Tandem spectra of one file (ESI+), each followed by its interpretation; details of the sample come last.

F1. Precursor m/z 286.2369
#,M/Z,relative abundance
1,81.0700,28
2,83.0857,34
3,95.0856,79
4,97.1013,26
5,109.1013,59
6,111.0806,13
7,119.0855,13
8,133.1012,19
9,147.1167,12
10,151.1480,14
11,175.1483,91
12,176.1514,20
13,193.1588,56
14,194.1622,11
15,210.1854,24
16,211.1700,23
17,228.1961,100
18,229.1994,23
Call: The ion is C16H32NO3+. Confidence 0.99. tR 575 s.
Peak assignments: 81.0700 = C6H9+ | 83.0857 = C6H11+ | 95.0856 = C7H11+ | 97.1013 = C7H13+ | 109.1013 = C8H13+ | 111.0806 = C7H11O+ | 119.0855 = C9H11+ | 133.1012 = C10H13+ | 147.1167 = C11H15+ | 151.1480 = C11H19+ | 175.1483 = C13H19+ | 193.1588 = C13H21O+ (C3H11NO2 lost) | 210.1854 = C13H24NO+ (C3H8O2 lost) | 211.1700 = C13H23O2+ (C3H9NO lost) | 228.1961 = C13H26NO2+ (C3H6O lost)

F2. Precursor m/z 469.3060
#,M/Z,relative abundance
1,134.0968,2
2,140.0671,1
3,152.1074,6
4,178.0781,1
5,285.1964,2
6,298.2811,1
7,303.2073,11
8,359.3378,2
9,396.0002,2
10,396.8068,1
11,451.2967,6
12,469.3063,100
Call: Formula C28H40N2O4 ([M+H]+), rings plus double bonds: 10. No structure assigned. tR 413 s.
Peak assignments: 134.0968 = C9H12N+ | 152.1074 = C9H14NO+ | 178.0781 = C14H10+• | 285.1964 = C18H25N2O+ | 303.2073 = C18H27N2O2+ | 451.2967 = C28H39N2O3+ (H2O lost) | 469.3063 = precursor

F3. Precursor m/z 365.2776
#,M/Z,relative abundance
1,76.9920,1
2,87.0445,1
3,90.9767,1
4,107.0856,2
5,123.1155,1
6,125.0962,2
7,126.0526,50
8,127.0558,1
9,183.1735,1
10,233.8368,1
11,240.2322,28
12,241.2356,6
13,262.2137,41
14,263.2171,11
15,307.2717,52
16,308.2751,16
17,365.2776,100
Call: [M+Na]+ of C19H38N2O3: Lauramidopropyl betaine, CCCCCCCCCCCC(=O)NCCC[N+](C)(C)CC(=O)[O-], or an isomer much like it. Confidence 0.92. tR 511 s.
Chance of each structure for C19H38N2O3 [M+Na]+: Lauramidopropyl betaine, CCCCCCCCCCCC(=O)NCCC[N+](C)(C)CC(=O)[O-]: 0.92 | none of these: 0.08
Peak assignments: 107.0856 = C8H11+ | 126.0526 = C4H9NNaO2+ | 240.2322 = C15H30NO+ | 262.2137 = C15H29NNaO+ | 307.2717 = C17H36N2NaO+ (C2H2O2 lost) | 365.2776 = precursor

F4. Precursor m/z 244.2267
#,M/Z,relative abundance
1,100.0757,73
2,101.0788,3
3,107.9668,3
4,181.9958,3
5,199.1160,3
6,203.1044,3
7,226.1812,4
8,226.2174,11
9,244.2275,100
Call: C14H30NO2+; most likely C14H29NO2 as [M+H]+. No structure assigned. Confidence 0.95. tR 468 s.
Peak assignments: 100.0757 = C5H10NO+ | 226.2174 = C14H28NO+ (H2O lost) | 244.2275 = precursor

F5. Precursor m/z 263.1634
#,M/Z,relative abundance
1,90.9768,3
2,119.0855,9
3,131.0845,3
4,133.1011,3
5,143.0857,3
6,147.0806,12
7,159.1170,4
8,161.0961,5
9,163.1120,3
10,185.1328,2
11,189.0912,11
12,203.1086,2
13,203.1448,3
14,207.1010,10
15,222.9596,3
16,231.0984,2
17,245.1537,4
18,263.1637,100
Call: The ion is C16H23O3+. Confidence 1.00. tR 457 s.
Peak assignments: 119.0855 = C9H11+ | 133.1011 = C10H13+ | 143.0857 = C11H11+ | 147.0806 = C10H11O+ | 159.1170 = C12H15+ | 161.0961 = C11H13O+ | 163.1120 = C11H15O+ | 185.1328 = C14H17+ (C2H6O3 lost) | 189.0912 = C12H13O2+ (C4H10O lost) | 207.1010 = C12H15O3+ (C4H8 lost) | 245.1537 = C16H21O2+ (H2O lost) | 263.1637 = precursor

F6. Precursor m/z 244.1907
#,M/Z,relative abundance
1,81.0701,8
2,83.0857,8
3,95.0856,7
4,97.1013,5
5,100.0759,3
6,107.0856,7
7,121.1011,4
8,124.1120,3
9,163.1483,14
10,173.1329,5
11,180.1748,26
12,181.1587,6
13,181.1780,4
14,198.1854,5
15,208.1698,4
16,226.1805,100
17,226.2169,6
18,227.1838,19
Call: C13H26NO3+; most likely C13H25NO3 as [M+H]+. No structure assigned. Confidence 0.97. tR 447 s.
Chance of each structure for C13H25NO3 [M+H]+: 13-amino-13-oxotridecanoic acid, NC(=O)CCCCCCCCCCCC(=O)O (in silico): 0.21 | none of these: 0.79
Peak assignments: 81.0701 = C6H9+ | 83.0857 = C6H11+ | 95.0856 = C7H11+ | 97.1013 = C7H13+ | 107.0856 = C8H11+ | 121.1011 = C9H13+ | 163.1483 = C12H19+ (CH7NO3 lost) | 173.1329 = C13H17+ (H9NO3 lost) | 180.1748 = C12H22N+ (CH2O2 + H2O lost) | 181.1587 = C12H21O+ (CH5NO2 lost) | 198.1854 = C12H24NO+ (CH2O2 lost) | 208.1698 = C13H22NO+ (2 H2O lost) | 226.1805 = C13H24NO2+ (H2O lost)

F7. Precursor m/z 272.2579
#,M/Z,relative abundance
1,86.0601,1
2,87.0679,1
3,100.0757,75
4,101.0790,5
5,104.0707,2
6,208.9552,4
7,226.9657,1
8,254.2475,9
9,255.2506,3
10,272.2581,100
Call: C16H34NO2+; most likely C16H33NO2 as [M+H]+. No structure assigned. Confidence 0.96. tR 551 s.
Chance of each structure for C16H33NO2 [M+H]+: 4-dodecyl-4-oxidomorpholin-4-ium, CCCCCCCCCCCC[N+]1([O-])CCOCC1: 0.23 | none of these: 0.77
Peak assignments: 100.0757 = C5H10NO+ | 254.2475 = C16H32NO+ (H2O lost) | 272.2581 = precursor

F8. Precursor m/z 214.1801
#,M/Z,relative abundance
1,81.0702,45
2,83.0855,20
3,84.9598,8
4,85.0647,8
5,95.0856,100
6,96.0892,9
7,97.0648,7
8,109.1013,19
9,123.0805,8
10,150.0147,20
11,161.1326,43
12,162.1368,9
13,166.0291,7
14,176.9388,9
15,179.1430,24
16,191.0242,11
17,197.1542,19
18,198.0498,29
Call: The ion is C12H24NO2+. Confidence 1.00. tR 438 s.
Peak assignments: 81.0702 = C6H9+ | 83.0855 = C6H11+ | 85.0647 = C5H9O+ | 95.0856 = C7H11+ | 97.0648 = C6H9O+ | 109.1013 = C8H13+ | 161.1326 = C12H17+ (2 H2O + NH3 lost) | 179.1430 = C12H19O+ (H2O + NH3 lost) | 197.1542 = C12H21O2+ (NH3 lost)

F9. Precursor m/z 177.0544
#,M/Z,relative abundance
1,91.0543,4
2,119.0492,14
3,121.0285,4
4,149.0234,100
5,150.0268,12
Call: The ion is C10H9O3+. May be an in-source fragment. Confidence 0.96. tR 532 s.
Peak assignments: 119.0492 = C8H7O+ (C2H2O2 lost) | 149.0234 = C8H5O3+ (C2H4 lost)

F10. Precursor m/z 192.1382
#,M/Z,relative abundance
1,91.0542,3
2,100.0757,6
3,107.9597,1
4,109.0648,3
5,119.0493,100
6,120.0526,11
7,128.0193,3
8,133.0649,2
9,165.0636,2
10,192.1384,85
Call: The ion is C12H18NO+. Confidence 1.00. tR 468 s.
Peak assignments: 100.0757 = C5H10NO+ (C7H8 lost) | 119.0493 = C8H7O+ (C4H11N lost) | 192.1384 = precursor

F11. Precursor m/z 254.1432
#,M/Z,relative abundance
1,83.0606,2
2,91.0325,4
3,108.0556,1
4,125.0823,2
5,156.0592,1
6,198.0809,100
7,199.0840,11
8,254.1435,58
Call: Level 2: Irgarol | C11H19N5S | [M+H]+ | CSc1nc(NC2CC2)nc(NC(C)(C)C)n1. tR 459 s.
Peak assignments: 83.0606 = C4H7N2+ | 91.0325 = C2H7N2S+ | 108.0556 = C5H6N3+ | 125.0823 = C5H9N4+ | 156.0592 = C6H10N3S+ (C5H10N2 lost) | 198.0809 = C7H12N5S+ from *Nc1nc(NC2CC2)nc(SC)n1 | 254.1435 = precursor

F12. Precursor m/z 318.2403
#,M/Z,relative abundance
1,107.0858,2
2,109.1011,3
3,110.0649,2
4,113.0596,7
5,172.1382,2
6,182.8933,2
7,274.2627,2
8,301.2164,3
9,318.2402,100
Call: The ion is C18H33NNaO2+. Another ion of the same compound would help confirm this. Confidence 0.98. tR 591 s.
Peak assignments: 107.0858 = C8H11+ | 109.1011 = C8H13+ | 113.0596 = C6H9O2+ | 318.2402 = precursor

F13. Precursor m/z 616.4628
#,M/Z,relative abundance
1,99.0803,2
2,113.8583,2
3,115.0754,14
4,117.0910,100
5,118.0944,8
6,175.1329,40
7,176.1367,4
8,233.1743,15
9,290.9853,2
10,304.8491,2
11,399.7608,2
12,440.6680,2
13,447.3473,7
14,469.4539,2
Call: [M+NH4]+ of C30H62O11: PPG (10), CC(O)COC(C)COC(C)COC(C)COC(C)COC(C)COC(C)COC(C)COC(C)COC(C)CO, or an isomer much like it. Confidence 0.93. tR 543 s.
Chance of each structure for C30H62O11 [M+NH4]+: PPG (10), CC(O)COC(C)COC(C)COC(C)COC(C)COC(C)COC(C)COC(C)COC(C)COC(C)CO: 0.47 | CC(O)COC(C)COC(C)COC(C)COC(C)COCC(C)OCC(C)OCC(C)OCC(C)OCC(C)O: 0.10 | none of these: 0.43
Peak assignments: 115.0754 = C6H11O2+ | 117.0910 = C6H13O2+ | 175.1329 = C9H19O3+ | 233.1743 = C12H25O4+

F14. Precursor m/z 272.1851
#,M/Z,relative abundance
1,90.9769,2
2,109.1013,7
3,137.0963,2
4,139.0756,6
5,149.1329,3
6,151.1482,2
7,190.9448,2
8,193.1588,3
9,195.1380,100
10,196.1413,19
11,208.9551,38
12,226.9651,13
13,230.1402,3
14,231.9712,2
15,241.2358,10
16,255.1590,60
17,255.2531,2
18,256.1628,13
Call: C14H26NO4+; most likely C14H22O4 as [M+NH4]+. No structure assigned. Confidence 0.95. tR 509 s.
Chance of each structure for C14H22O4 [M+NH4]+: CCC1(C(C)C)OC(=O)C(=C(C)OC(C)=O)C1C: 0.16 | CC(C)(C)CC(C)(C)C1=CC(=O)OC1CC(=O)O: 0.06 | CCC1(CC)OC(=O)C(=C(C)OC(C)=O)C1(C)C: 0.05 | none of these: 0.73
Peak assignments: 109.1013 = C8H13+ | 139.0756 = C8H11O2+ | 195.1380 = C12H19O2+ (C2H7NO2 lost) | 255.1590 = C14H23O4+ (NH3 lost)

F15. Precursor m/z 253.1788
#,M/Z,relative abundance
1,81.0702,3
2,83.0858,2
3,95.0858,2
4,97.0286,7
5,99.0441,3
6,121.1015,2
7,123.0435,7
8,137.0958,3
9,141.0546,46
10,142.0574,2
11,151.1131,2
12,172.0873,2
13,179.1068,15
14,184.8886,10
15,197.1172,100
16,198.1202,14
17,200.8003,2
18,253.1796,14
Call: C15H25O3+; most likely C15H24O3 as [M+H]+. No structure assigned. Confidence 0.92. tR 595 s.
Peak assignments: 97.0286 = C5H5O2+ | 123.0435 = C7H7O2+ | 141.0546 = C7H9O3+ | 179.1068 = C11H15O2+ (C4H10O lost) | 197.1172 = C11H17O3+ (C4H8 lost) | 253.1796 = precursor

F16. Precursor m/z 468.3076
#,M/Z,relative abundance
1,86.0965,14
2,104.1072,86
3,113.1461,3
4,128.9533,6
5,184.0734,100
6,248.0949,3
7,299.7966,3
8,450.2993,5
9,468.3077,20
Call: Fragments are those of a lysophosphatidylcholine. Mass fits LPC 14:0, C22H46NO7P, as [M+H]+. tR 582 s.
Peak assignments: 86.0965 = C5H12N+ | 104.1072 = C5H14NO+ | 184.0734 = C5H15NO4P+ | 450.2993 = C22H45NO6P+ (H2O lost) | 468.3077 = precursor

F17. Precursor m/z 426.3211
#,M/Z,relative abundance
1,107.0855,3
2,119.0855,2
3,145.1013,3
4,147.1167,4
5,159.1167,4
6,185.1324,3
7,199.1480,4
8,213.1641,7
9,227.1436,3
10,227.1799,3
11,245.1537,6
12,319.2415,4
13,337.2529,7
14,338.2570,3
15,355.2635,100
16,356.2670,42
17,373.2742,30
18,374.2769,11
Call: Putatively cholic acid (C24H40O5, [M+NH4]+): CC(CCC(=O)O)C1CCC2C3C(O)CC4CC(O)CCC4(C)C3CC(O)C12C. tR 526 s.
Peak assignments: 107.0855 = C8H11+ | 119.0855 = C9H11+ | 145.1013 = C11H13+ | 147.1167 = C11H15+ | 159.1167 = C12H15+ | 185.1324 = C14H17+ | 199.1480 = C15H19+ | 213.1641 = C16H21+ | 227.1436 = C16H19O+ | 227.1799 = C17H23+ | 337.2529 = C24H33O+ (H11NO4 lost) | 355.2635 = C24H35O2+ (H9NO3 lost) | 373.2742 = C24H37O3+ (2 H2O + NH3 lost)

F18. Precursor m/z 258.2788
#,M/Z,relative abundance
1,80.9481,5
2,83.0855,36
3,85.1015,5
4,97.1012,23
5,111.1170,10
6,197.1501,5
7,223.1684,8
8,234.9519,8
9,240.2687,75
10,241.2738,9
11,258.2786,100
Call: C16H36NO+; most likely C16H35NO as [M+H]+. No structure assigned. Confidence 0.99. tR 565 s.
Chance of each structure for C16H35NO [M+H]+: 1-aminohexadecan-2-ol, CCCCCCCCCCCCCCC(O)CN: 0.30 | none of these: 0.70
Peak assignments: 83.0855 = C6H11+ | 85.1015 = C6H13+ | 97.1012 = C7H13+ | 111.1170 = C8H15+ | 240.2687 = C16H34N+ (H2O lost) | 258.2786 = precursor

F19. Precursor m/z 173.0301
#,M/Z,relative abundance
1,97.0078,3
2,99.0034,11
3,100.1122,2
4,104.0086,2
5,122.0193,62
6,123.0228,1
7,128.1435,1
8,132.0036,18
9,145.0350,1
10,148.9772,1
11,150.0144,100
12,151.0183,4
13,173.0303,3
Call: Unknown. tR 423 s.

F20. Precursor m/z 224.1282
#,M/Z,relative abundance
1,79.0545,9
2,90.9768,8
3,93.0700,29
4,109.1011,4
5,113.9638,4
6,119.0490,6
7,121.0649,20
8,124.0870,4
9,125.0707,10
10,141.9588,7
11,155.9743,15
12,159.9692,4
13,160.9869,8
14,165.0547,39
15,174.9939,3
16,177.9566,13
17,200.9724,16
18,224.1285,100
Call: The ion is C12H18NO3+. Confidence 0.99. tR 414 s.
Peak assignments: 79.0545 = C6H7+ | 93.0700 = C7H9+ | 109.1011 = C8H13+ | 119.0490 = C8H7O+ | 121.0649 = C8H9O+ | 165.0547 = C9H9O3+ (C3H9N lost) | 224.1285 = precursor

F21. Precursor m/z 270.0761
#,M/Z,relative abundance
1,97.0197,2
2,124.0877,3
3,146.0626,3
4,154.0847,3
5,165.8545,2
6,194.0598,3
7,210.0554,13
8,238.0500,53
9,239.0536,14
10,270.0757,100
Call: C15H12NO4+; most likely C15H11NO4 as [M+H]+. No structure assigned. Confidence 0.96. tR 443 s.
Chance of each structure for C15H11NO4 [M+H]+: COC(=O)c1cccc2oc(-c3ccccc3O)nc12: 0.22 | Mycemycin A, COC(=O)c1cccc2c1NC(=O)c1ccccc1O2: 0.03 | none of these: 0.75
Peak assignments: 194.0598 = C13H8NO+ (C2H4O3 lost) | 210.0554 = C13H8NO2+ (C2H4O2 lost) | 238.0500 = C14H8NO3+ (CH4O lost) | 270.0757 = precursor

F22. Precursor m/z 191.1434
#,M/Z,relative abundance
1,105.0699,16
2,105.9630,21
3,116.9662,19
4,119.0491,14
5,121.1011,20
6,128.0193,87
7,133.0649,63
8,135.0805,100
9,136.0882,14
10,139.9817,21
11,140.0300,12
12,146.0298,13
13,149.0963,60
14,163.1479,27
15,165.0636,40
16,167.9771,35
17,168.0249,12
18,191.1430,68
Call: The ion is C13H19O+. Confidence 0.98. tR 508 s.
Peak assignments: 105.0699 = C8H9+ (C5H10O lost) | 119.0491 = C8H7O+ (C5H12 lost) | 121.1011 = C9H13+ (C4H6O lost) | 133.0649 = C9H9O+ (C4H10 lost) | 135.0805 = C9H11O+ (C4H8 lost) | 136.0882 = C9H12O+• | 149.0963 = C10H13O+ (C3H6 lost) | 163.1479 = C12H19+ (CO lost) | 191.1430 = precursor

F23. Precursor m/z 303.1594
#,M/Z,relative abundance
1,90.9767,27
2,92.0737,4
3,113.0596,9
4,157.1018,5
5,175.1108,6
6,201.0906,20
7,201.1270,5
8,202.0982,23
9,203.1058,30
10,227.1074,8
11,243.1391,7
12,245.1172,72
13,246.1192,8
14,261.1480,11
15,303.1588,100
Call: The ion is C18H23O4+. Confidence 1.00. tR 527 s.
Peak assignments: 113.0596 = C6H9O2+ | 157.1018 = C12H13+ | 175.1108 = C12H15O+ | 201.0906 = C13H13O2+ | 201.1270 = C14H17O+ | 202.0982 = C13H14O2+• | 203.1058 = C13H15O2+ | 227.1074 = C15H15O2+ (C3H8O2 lost) | 243.1391 = C16H19O2+ (C2H4O2 lost) | 245.1172 = C15H17O3+ (C3H6O lost) | 261.1480 = C16H21O3+ (C2H2O lost) | 303.1588 = precursor

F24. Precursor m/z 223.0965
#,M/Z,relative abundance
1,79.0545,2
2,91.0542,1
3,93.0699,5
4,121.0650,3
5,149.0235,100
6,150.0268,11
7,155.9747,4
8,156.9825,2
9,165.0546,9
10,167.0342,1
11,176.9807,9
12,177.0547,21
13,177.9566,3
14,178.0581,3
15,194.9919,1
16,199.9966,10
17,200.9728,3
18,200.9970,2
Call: C12H14O4, seen as [M+H]+; assigned to Diethyl phthalate, CCOC(=O)c1ccccc1C(=O)OCC. Confidence 0.92. tR 526 s.
Chance of each structure for C12H14O4 [M+H]+: Diethyl phthalate, CCOC(=O)c1ccccc1C(=O)OCC: 0.92 | none of these: 0.08
Peak assignments: 93.0699 = C7H9+ | 149.0235 = C8H5O3+ (C4H10O lost) | 165.0546 = C9H9O3+ (C3H6O lost) | 177.0547 = C10H9O3+ (C2H6O lost)

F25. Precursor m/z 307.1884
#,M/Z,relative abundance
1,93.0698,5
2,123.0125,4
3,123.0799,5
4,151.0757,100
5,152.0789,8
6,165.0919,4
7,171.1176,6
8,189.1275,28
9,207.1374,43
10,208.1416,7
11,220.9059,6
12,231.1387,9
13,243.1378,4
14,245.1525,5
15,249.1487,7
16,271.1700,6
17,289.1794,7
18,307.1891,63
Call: The ion is C18H27O4+. Confidence 0.97. tR 427 s.
Peak assignments: 93.0698 = C7H9+ | 123.0799 = C8H11O+ | 151.0757 = C9H11O2+ | 165.0919 = C10H13O2+ | 171.1176 = C13H15+ | 189.1275 = C13H17O+ | 207.1374 = C13H19O2+ | 231.1387 = C15H19O2+ (C3H8O2 lost) | 243.1378 = C16H19O2+ (C2H8O2 lost) | 245.1525 = C16H21O2+ (C2H6O2 lost) | 249.1487 = C15H21O3+ (C3H6O lost) | 271.1700 = C18H23O2+ (2 H2O lost) | 289.1794 = C18H25O3+ (H2O lost) | 307.1891 = precursor

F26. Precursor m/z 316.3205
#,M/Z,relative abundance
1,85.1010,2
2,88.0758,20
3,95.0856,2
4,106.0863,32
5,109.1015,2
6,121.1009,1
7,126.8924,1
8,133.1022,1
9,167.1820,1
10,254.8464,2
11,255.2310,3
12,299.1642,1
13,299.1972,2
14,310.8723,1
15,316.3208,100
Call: The ion is C19H42NO2+. Confidence 1.00. tR 585 s.
Peak assignments: 85.1010 = C6H13+ | 95.0856 = C7H11+ | 109.1015 = C8H13+ | 316.3208 = precursor

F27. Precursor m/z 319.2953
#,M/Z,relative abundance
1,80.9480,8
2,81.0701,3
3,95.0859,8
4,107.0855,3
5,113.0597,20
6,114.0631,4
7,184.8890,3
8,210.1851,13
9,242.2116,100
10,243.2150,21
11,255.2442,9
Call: The ion is C17H39N2O3+. Another ion of the same compound would help confirm this. Confidence 0.91. tR 562 s.
Peak assignments: 95.0859 = C7H11+ | 113.0597 = C6H9O2+ | 242.2116 = C14H28NO2+ (C3H11NO lost) | 255.2442 = C15H31N2O+ (C2H8O2 lost)

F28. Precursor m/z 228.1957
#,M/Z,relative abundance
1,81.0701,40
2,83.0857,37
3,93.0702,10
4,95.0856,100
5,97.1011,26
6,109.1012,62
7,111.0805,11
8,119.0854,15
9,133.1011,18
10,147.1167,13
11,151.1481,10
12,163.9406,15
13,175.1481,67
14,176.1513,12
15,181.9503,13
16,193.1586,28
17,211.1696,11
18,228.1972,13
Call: The ion is C13H26NO2+. Confidence 1.00. tR 487 s.
Peak assignments: 81.0701 = C6H9+ | 83.0857 = C6H11+ | 93.0702 = C7H9+ | 95.0856 = C7H11+ | 97.1011 = C7H13+ | 109.1012 = C8H13+ | 111.0805 = C7H11O+ | 119.0854 = C9H11+ | 133.1011 = C10H13+ (C3H13NO2 lost) | 147.1167 = C11H15+ (C2H11NO2 lost) | 151.1481 = C11H19+ (C2H7NO2 lost) | 175.1481 = C13H19+ (2 H2O + NH3 lost) | 193.1586 = C13H21O+ (H2O + NH3 lost) | 211.1696 = C13H23O2+ (NH3 lost) | 228.1972 = precursor

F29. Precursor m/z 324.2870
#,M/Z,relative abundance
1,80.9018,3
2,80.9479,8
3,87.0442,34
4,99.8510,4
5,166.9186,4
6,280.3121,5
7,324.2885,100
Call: The ion is C18H39NNaO2+. Another ion of the same compound would help confirm this. Confidence 0.91. tR 576 s.
Peak assignments: 87.0442 = C4H7O2+ | 324.2885 = precursor

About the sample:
Source given for the study: environmental samples
Instrument: Q Exactive
Preparation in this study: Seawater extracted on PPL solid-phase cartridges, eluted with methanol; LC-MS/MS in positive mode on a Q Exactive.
Method: positive mode
Material: seawater dissolved organic matter
Extract: PPL solid-phase extraction
Study: Marine DOM Hawaii K-Bay Survey
